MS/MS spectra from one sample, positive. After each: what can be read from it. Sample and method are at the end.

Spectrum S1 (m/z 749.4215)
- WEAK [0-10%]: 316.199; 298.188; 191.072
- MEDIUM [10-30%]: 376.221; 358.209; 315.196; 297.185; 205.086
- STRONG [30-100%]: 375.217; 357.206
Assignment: The ion is C44H61O10+. Class: Prenol lipids. Estimated probability 0.94. RT 925 s.
Annotated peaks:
m/z 375.217 C22H31O5+
m/z 357.206 C22H29O4+
m/z 315.196 C20H27O3+
m/z 297.185 C20H25O2+
m/z 205.086 C12H13O3+

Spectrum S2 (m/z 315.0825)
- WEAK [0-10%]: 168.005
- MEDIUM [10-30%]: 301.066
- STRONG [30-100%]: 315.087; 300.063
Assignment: [M+H]+ of C17H14O6: Pectolinarigenin, COc1ccc(-c2cc(=O)c3c(O)c(OC)c(O)cc3o2)cc1, or an isomer much like it. Class: Flavonoids. Estimated probability 0.95. RT 726 s.
Possible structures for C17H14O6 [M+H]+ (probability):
Pectolinarigenin, COc1ccc(-c2cc(=O)c3c(O)c(OC)c(O)cc3o2)cc1 (40%)
ladanein, COc1ccc(-c2cc(=O)c3c(O)c(O)c(OC)cc3o2)cc1 (7%)
other (53%)

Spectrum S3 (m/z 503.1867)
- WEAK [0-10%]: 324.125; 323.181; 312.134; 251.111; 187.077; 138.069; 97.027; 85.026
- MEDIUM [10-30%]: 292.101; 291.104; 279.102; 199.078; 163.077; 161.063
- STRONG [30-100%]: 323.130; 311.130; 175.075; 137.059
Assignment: The ion is C26H31O10+. Estimated probability 1.00. RT 392 s.
Annotated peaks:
m/z 323.130 C20H19O4+
m/z 279.102 C18H15O3+
m/z 251.111 C10H19O7+
m/z 187.077 C12H11O2+
m/z 175.075 C11H11O2+
m/z 163.077 C10H11O2+
m/z 137.059 C8H9O2+
m/z 97.027 C5H5O2+

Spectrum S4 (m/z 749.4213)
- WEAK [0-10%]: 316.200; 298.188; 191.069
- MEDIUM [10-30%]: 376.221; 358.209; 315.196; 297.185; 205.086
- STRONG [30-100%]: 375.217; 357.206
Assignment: The ion is C44H61O10+. Estimated probability 0.94. RT 924 s.
Annotated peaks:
m/z 375.217 C22H31O5+
m/z 357.206 C22H29O4+
m/z 315.196 C20H27O3+
m/z 297.185 C20H25O2+
m/z 205.086 C12H13O3+

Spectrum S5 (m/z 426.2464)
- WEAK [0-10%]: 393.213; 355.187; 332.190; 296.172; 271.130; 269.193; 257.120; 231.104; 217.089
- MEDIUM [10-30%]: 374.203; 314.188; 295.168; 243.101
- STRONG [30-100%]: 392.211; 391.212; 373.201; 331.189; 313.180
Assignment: The ion is C22H36NO7+. Estimated probability 0.94. RT 571 s.
Annotated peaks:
m/z 392.211 C21H30NO6+ (loss of CH6O)
m/z 391.212 C22H31O6+ (loss of H2O + NH3)
m/z 373.201 C22H29O5+ (loss of 2 H2O + NH3)
m/z 355.187 C22H27O4+ (loss of H9NO3)
m/z 331.189 C20H27O4+ (loss of C2H9NO3)
m/z 313.180 C20H25O3+
m/z 295.168 C20H23O2+

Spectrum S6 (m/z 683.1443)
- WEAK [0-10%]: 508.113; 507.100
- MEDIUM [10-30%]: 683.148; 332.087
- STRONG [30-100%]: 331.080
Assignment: C29H31O19+; most likely C29H30O19 as [M+H]+. No structure assigned. Estimated probability 0.92. RT 347 s.
Possible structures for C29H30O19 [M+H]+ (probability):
Tricin 7-diglucuronoside, COc1cc(-c2cc(=O)c3c(O)cc(OC4OC(C(=O)O)C(O)C(O)C4OC4OC(C(=O)O)C(O)C(O)C4O)cc3o2)cc(OC)c1O (19%)
O=C(O)C1OC(OC(=O)C2OC(Oc3cc(O)c4c(=O)cc(-c5cc(O)c(O)c(CCO)c5)oc4c3)C(O)C(O)C2O)C(O)C(O)C1O (9%)
other (72%)
Annotated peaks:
m/z 683.148 precursor
m/z 507.100 C19H23O16+
m/z 331.080 C17H15O7+

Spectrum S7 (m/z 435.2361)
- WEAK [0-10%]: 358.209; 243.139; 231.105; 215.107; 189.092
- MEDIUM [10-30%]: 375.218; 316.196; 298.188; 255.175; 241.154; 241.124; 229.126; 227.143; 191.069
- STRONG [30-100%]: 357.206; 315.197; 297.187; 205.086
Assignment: C24H35O7+; most likely C24H34O7 as [M+H]+. No structure assigned. Estimated probability 0.94. RT 867 s.
Annotated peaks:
m/z 375.218 C22H31O5+ (loss of C2H4O2)
m/z 357.206 C22H29O4+ (loss of C2H6O3)
m/z 315.197 C20H27O3+
m/z 297.187 C20H25O2+
m/z 255.175 C18H23O+
m/z 243.139 C16H19O2+
m/z 241.124 C16H17O2+
m/z 227.143 C16H19O+
m/z 215.107 C14H15O2+
m/z 205.086 C12H13O3+
m/z 191.069 C11H11O3+
m/z 189.092 C12H13O2+

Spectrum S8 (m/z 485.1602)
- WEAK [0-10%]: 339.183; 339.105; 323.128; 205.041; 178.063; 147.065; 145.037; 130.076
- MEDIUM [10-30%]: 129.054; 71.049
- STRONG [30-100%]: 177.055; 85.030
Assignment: The ion is C22H29O12+. Estimated probability 0.99. RT 403 s.
Annotated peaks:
m/z 339.183 C18H27O6+
m/z 339.105 C16H19O8+
m/z 323.128 C20H19O4+
m/z 177.055 C10H9O3+
m/z 147.065 C6H11O4+
m/z 129.054 C6H9O3+
m/z 85.030 C4H5O2+
m/z 71.049 C4H7O+

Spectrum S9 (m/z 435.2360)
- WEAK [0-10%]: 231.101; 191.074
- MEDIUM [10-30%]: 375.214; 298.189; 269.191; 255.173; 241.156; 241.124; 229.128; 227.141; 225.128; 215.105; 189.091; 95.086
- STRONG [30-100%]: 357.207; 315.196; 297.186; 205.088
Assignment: C24H35O7+; most likely C24H34O7 as [M+H]+. No structure assigned. Estimated probability 0.93. RT 867 s.
Annotated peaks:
m/z 375.214 C22H31O5+ (loss of C2H4O2)
m/z 357.207 C22H29O4+ (loss of C2H6O3)
m/z 315.196 C20H27O3+
m/z 297.186 C20H25O2+
m/z 269.191 C19H25O+
m/z 255.173 C18H23O+
m/z 241.156 C17H21O+
m/z 241.124 C16H17O2+
m/z 231.101 C14H15O3+
m/z 227.141 C16H19O+
m/z 225.128 C16H17O+
m/z 215.105 C14H15O2+
m/z 205.088 C12H13O3+
m/z 189.091 C12H13O2+
m/z 95.086 C7H11+

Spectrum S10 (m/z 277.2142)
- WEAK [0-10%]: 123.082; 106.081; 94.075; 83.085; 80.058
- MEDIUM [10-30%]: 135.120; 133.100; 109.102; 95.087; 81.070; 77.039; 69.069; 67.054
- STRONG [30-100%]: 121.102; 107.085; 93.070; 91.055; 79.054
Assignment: The ion is C18H29O2+. Estimated probability 1.00. RT 898 s.
Annotated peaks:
m/z 133.100 C10H13+
m/z 123.082 C8H11O+
m/z 121.102 C9H13+
m/z 109.102 C8H13+
m/z 107.085 C8H11+
m/z 95.087 C7H11+
m/z 93.070 C7H9+
m/z 91.055 C7H7+
m/z 83.085 C6H11+
m/z 81.070 C6H9+
m/z 79.054 C6H7+
m/z 77.039 C6H5+
m/z 69.069 C5H9+
m/z 67.054 C5H7+

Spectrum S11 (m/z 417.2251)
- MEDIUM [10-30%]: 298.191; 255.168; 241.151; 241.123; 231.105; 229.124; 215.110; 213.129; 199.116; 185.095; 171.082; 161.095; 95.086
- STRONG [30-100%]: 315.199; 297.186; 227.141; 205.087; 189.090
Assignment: The ion is C24H33O6+. This ion alone may not settle the call. Estimated probability 0.96. RT 873 s.
Annotated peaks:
m/z 297.186 C20H25O2+
m/z 241.123 C16H17O2+
m/z 229.124 C15H17O2+
m/z 227.141 C16H19O+
m/z 213.129 C15H17O+
m/z 205.087 C12H13O3+
m/z 189.090 C12H13O2+
m/z 185.095 C13H13O+
m/z 171.082 C12H11O+
m/z 161.095 C11H13O+
m/z 95.086 C7H11+

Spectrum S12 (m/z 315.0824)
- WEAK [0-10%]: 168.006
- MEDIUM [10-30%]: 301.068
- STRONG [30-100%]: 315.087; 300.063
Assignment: [M+H]+ of C17H14O6: Pectolinarigenin, COc1ccc(-c2cc(=O)c3c(O)c(OC)c(O)cc3o2)cc1, or an isomer much like it. Class: Flavonoids. Estimated probability 0.94. RT 721 s.
Possible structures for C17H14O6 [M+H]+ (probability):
Pectolinarigenin, COc1ccc(-c2cc(=O)c3c(O)c(OC)c(O)cc3o2)cc1 (40%)
ladanein, COc1ccc(-c2cc(=O)c3c(O)c(O)c(OC)cc3o2)cc1 (7%)
other (53%)

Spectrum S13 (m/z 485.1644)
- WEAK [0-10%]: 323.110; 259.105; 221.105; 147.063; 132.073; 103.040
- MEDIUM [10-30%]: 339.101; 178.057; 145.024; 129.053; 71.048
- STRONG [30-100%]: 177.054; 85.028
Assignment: The ion is C22H29O12+. Estimated probability 0.99. RT 404 s.
Annotated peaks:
m/z 323.110 C16H19O7+
m/z 259.105 C8H19O9+
m/z 177.054 C10H9O3+
m/z 129.053 C6H9O3+
m/z 103.040 C4H7O3+
m/z 85.028 C4H5O2+
m/z 71.048 C4H7O+

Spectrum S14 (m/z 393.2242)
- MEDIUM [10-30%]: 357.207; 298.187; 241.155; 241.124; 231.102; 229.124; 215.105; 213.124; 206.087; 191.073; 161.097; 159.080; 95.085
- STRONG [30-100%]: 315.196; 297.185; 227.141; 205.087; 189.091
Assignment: C22H33O6+; most likely C22H32O6 as [M+H]+. No structure assigned. Estimated probability 0.94. RT 720 s.
Annotated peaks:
m/z 357.207 C22H29O4+ (loss of 2 H2O)
m/z 315.196 C20H27O3+ (loss of C2H6O3)
m/z 297.185 C20H25O2+ (loss of C2H8O4)
m/z 231.102 C14H15O3+
m/z 229.124 C15H17O2+
m/z 227.141 C16H19O+
m/z 215.105 C14H15O2+
m/z 205.087 C12H13O3+
m/z 189.091 C12H13O2+
m/z 161.097 C11H13O+
m/z 159.080 C11H11O+
m/z 95.085 C7H11+

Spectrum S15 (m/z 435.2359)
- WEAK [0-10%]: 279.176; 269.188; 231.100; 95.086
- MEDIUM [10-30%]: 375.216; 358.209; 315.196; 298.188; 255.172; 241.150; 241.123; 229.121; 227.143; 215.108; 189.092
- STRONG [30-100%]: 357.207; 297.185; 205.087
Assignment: C24H35O7+; most likely C24H34O7 as [M+H]+. No structure assigned. Estimated probability 0.95. RT 872 s.
Annotated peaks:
m/z 375.216 C22H31O5+ (loss of C2H4O2)
m/z 357.207 C22H29O4+ (loss of C2H6O3)
m/z 315.196 C20H27O3+
m/z 297.185 C20H25O2+
m/z 269.188 C19H25O+
m/z 255.172 C18H23O+
m/z 241.123 C16H17O2+
m/z 231.100 C14H15O3+
m/z 229.121 C15H17O2+
m/z 227.143 C16H19O+
m/z 215.108 C14H15O2+
m/z 205.087 C12H13O3+
m/z 189.092 C12H13O2+
m/z 95.086 C7H11+

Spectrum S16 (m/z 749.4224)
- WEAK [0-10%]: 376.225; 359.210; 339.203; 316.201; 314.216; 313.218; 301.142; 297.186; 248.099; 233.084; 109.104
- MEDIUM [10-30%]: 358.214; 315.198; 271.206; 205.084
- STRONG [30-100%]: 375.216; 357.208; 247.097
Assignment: The ion is C44H61O10+. Estimated probability 0.94. RT 854 s.
Annotated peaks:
m/z 375.216 C22H31O5+
m/z 339.203 C15H31O8+
m/z 315.198 C20H27O3+
m/z 313.218 C21H29O2+
m/z 297.186 C20H25O2+
m/z 271.206 C19H27O+
m/z 247.097 C14H15O4+
m/z 205.084 C12H13O3+

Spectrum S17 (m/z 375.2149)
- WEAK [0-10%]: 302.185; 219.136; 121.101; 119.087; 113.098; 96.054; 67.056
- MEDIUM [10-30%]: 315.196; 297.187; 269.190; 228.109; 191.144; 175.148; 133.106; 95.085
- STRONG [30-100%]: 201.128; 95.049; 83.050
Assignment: The ion is C22H31O5+. Estimated probability 1.00. RT 797 s.
Possible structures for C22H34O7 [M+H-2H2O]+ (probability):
Forskolin, C=CC1(C)CC(=O)C2(O)C(C)(O1)C(OC(C)=O)C(O)C1C(C)(C)CCC(O)C12C (30%)
Isoforskolin, C=CC1(C)CC(=O)C2(O)C(C)(O1)C(O)C(OC(C)=O)C1C(C)(C)CCC(O)C12C (6%)
other (64%)
Annotated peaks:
m/z 315.196 C20H27O3+ (loss of C2H4O2)
m/z 297.187 C20H25O2+ (loss of C2H6O3)
m/z 269.190 C19H25O+
m/z 219.136 C14H19O2+
m/z 201.128 C14H17O+
m/z 191.144 C13H19O+
m/z 175.148 C13H19+
m/z 121.101 C9H13+
m/z 119.087 C9H11+
m/z 95.085 C7H11+
m/z 95.049 C6H7O+
m/z 83.050 C5H7O+

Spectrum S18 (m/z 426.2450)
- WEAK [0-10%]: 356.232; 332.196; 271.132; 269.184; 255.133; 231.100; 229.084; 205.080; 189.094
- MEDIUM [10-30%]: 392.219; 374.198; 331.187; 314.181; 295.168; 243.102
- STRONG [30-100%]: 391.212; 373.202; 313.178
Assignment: The ion is C22H36NO7+. Estimated probability 0.94. RT 572 s.
Annotated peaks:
m/z 391.212 C22H31O6+ (loss of H2O + NH3)
m/z 374.198 C21H28NO5+ (loss of CH8O2)
m/z 373.202 C22H29O5+ (loss of 2 H2O + NH3)
m/z 331.187 C20H27O4+ (loss of C2H9NO3)
m/z 313.178 C20H25O3+
m/z 295.168 C20H23O2+
m/z 231.100 C14H15O3+
m/z 229.084 C14H13O3+

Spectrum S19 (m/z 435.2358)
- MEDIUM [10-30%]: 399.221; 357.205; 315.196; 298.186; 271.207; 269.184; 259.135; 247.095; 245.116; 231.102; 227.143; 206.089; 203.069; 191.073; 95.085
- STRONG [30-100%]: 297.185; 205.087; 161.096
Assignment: C24H35O7+; most likely C24H34O7 as [M+H]+. No structure assigned. Estimated probability 0.92. RT 791 s.
Annotated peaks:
m/z 399.221 C24H31O5+ (loss of 2 H2O)
m/z 357.205 C22H29O4+ (loss of C2H6O3)
m/z 315.196 C20H27O3+
m/z 297.185 C20H25O2+
m/z 271.207 C19H27O+
m/z 259.135 C16H19O3+
m/z 247.095 C14H15O4+
m/z 245.116 C15H17O3+
m/z 231.102 C14H15O3+
m/z 227.143 C16H19O+
m/z 205.087 C12H13O3+
m/z 203.069 C12H11O3+
m/z 161.096 C11H13O+
m/z 95.085 C7H11+

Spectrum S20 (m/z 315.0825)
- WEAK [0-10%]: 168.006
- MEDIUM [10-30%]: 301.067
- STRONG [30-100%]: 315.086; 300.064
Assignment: [M+H]+ of C17H14O6: Pectolinarigenin, COc1ccc(-c2cc(=O)c3c(O)c(OC)c(O)cc3o2)cc1, or an isomer much like it. Estimated probability 0.95. RT 722 s.
Possible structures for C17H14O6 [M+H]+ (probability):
Pectolinarigenin, COc1ccc(-c2cc(=O)c3c(O)c(OC)c(O)cc3o2)cc1 (40%)
ladanein, COc1ccc(-c2cc(=O)c3c(O)c(O)c(OC)cc3o2)cc1 (7%)
other (53%)

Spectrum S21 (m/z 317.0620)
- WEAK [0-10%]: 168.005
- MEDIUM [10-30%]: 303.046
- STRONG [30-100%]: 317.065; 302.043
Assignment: The ion is C16H13O7+. Class: Flavonoids. Estimated probability 1.00. RT 503 s.

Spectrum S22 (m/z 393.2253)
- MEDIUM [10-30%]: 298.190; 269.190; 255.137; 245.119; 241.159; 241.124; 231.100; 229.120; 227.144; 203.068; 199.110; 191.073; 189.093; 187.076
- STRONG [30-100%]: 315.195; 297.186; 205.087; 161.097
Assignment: C22H33O6+; most likely C22H32O6 as [M+H]+. No structure assigned. Class: Prenol lipids. Estimated probability 0.95. RT 719 s.
Annotated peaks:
m/z 315.195 C20H27O3+ (loss of C2H6O3)
m/z 297.186 C20H25O2+ (loss of C2H8O4)
m/z 269.190 C19H25O+
m/z 245.119 C15H17O3+
m/z 241.159 C17H21O+
m/z 231.100 C14H15O3+
m/z 229.120 C15H17O2+
m/z 227.144 C16H19O+
m/z 205.087 C12H13O3+
m/z 199.110 C14H15O+
m/z 189.093 C12H13O2+
m/z 187.076 C12H11O2+
m/z 161.097 C11H13O+

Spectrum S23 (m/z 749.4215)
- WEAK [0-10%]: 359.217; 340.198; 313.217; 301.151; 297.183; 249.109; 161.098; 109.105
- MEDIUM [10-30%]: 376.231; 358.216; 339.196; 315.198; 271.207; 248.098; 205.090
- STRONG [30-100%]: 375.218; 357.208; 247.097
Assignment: The ion is C44H61O10+. Estimated probability 0.94. RT 853 s.
Annotated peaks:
m/z 375.218 C22H31O5+
m/z 339.196 C22H27O3+
m/z 315.198 C20H27O3+
m/z 313.217 C21H29O2+
m/z 297.183 C20H25O2+
m/z 271.207 C19H27O+
m/z 247.097 C14H15O4+

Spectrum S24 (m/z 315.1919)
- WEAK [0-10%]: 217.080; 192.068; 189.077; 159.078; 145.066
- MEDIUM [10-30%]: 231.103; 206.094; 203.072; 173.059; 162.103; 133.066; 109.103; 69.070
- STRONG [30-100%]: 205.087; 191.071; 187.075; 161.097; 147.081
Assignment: The ion is C20H27O3+. Estimated probability 0.97. RT 924 s.
Annotated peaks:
m/z 231.103 C14H15O3+ (loss of C6H12)
m/z 205.087 C12H13O3+
m/z 203.072 C12H11O3+
m/z 191.071 C11H11O3+
m/z 187.075 C12H11O2+
m/z 173.059 C11H9O2+
m/z 161.097 C11H13O+
m/z 147.081 C10H11O+
m/z 145.066 C10H9O+
m/z 133.066 C9H9O+
m/z 109.103 C8H13+
m/z 69.070 C5H9+

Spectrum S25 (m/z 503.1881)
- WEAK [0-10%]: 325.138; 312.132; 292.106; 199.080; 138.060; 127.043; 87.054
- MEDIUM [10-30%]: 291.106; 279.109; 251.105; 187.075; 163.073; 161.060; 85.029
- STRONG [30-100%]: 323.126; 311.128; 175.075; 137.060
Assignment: The ion is C26H31O10+. Estimated probability 1.00. RT 389 s.
Annotated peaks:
m/z 323.126 C20H19O4+
m/z 311.128 C19H19O4+
m/z 291.106 C12H19O8+
m/z 279.109 C11H19O8+
m/z 251.105 C17H15O2+
m/z 199.080 C6H15O7+
m/z 187.075 C12H11O2+
m/z 175.075 C11H11O2+
m/z 161.060 C10H9O2+
m/z 137.060 C8H9O2+
m/z 85.029 C4H5O2+

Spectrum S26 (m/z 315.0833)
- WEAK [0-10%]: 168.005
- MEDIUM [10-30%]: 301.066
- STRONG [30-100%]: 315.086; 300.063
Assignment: [M+H]+ of C17H14O6: Pectolinarigenin, COc1ccc(-c2cc(=O)c3c(O)c(OC)c(O)cc3o2)cc1, or an isomer much like it. Class: Flavonoids. Estimated probability 0.95. RT 727 s.
Possible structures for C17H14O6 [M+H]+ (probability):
Pectolinarigenin, COc1ccc(-c2cc(=O)c3c(O)c(OC)c(O)cc3o2)cc1 (40%)
ladanein, COc1ccc(-c2cc(=O)c3c(O)c(O)c(OC)cc3o2)cc1 (7%)
other (53%)

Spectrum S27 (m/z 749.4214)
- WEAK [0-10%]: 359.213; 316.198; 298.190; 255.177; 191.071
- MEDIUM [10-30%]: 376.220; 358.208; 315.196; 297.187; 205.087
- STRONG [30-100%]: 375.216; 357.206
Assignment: The ion is C44H61O10+. Estimated probability 0.94. RT 924 s.
Annotated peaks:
m/z 375.216 C22H31O5+
m/z 357.206 C22H29O4+
m/z 315.196 C20H27O3+
m/z 297.187 C20H25O2+
m/z 205.087 C12H13O3+
m/z 191.071 C11H11O3+

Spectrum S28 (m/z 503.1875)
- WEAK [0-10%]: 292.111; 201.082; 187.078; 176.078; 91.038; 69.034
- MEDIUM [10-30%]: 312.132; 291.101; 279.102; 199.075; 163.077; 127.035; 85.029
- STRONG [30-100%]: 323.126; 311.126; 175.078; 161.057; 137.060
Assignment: The ion is C26H31O10+. Estimated probability 1.00. RT 390 s.
Annotated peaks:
m/z 323.126 C20H19O4+
m/z 311.126 C19H19O4+
m/z 291.101 C19H15O3+
m/z 279.102 C18H15O3+
m/z 199.075 C13H11O2+
m/z 137.060 C8H9O2+
m/z 91.038 C3H7O3+
m/z 85.029 C4H5O2+
m/z 69.034 C4H5O+

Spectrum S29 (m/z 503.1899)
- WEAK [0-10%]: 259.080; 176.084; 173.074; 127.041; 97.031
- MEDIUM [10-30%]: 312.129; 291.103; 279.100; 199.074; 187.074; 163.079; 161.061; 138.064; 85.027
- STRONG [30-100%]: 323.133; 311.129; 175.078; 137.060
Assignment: The ion is C26H31O10+. Estimated probability 1.00. RT 393 s.
Annotated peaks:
m/z 323.133 C13H23O9+
m/z 311.129 C19H19O4+
m/z 291.103 C19H15O3+
m/z 279.100 C18H15O3+
m/z 259.080 C11H15O7+
m/z 199.074 C13H11O2+
m/z 187.074 C12H11O2+
m/z 161.061 C10H9O2+
m/z 137.060 C8H9O2+
m/z 127.041 C6H7O3+
m/z 85.027 C4H5O2+

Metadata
Organism: Eremophila glabra
Instrument: micrOTOF-Q II
Preparation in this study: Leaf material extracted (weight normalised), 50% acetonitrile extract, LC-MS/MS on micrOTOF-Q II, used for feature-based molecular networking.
Setting: eremean
Material: leaf extract
Phylogenetic clade: h14
Dataset: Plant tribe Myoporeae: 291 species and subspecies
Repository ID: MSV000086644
